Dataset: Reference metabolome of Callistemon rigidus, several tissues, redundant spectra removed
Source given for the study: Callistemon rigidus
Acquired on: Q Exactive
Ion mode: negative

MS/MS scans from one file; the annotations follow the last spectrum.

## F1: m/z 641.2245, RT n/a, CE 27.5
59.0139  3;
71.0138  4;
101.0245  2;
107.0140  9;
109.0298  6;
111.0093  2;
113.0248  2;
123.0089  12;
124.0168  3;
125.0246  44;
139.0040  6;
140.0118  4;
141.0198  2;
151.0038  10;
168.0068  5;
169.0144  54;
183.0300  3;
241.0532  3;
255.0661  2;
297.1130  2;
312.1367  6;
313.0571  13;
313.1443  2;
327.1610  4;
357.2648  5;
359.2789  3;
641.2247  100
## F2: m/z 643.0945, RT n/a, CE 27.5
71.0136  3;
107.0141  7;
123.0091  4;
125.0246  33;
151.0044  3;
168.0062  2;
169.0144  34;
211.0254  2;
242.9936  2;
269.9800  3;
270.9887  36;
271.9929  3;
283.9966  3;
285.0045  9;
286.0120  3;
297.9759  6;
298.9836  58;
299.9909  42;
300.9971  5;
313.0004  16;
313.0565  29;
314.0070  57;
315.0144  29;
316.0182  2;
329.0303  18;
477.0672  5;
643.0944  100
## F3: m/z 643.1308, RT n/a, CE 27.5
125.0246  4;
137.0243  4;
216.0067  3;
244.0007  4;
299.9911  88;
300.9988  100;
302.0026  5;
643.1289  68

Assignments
F1 (641.2245): Ion C33H37O13-, likely [M-H]- of C33H38O13; structure open. Confidence 0.99.
Peaks:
641.2247 C33H37O13- (precursor)
327.1610 C20H23O4-
313.0571 C13H13O9-
312.1367 C19H20O4-•
297.1130 C18H17O4-
183.0300 C8H7O5-
169.0144 C7H5O5-
125.0246 C6H5O3-
109.0298 C6H5O2-
71.0138 C3H3O2-
59.0139 C2H3O2-
F2 (643.0945): Composition C29H23O17-; not identified further. Class: Tannins. Confidence 1.00.
Peaks:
643.0944 C29H23O17- (precursor)
477.0672 C21H17O13- (C8H6O4 lost)
329.0303 C16H9O8-
313.0565 C13H13O9-
169.0144 C7H5O5-
125.0246 C6H5O3-
71.0136 C3H3O2-
F3 (643.1308): Ion C30H27O16-, likely [M-H]- of C30H28O16; structure open. Confidence 0.98.
Peaks:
643.1289 C30H27O16- (precursor)
137.0243 C7H5O3-
125.0246 C6H5O3-
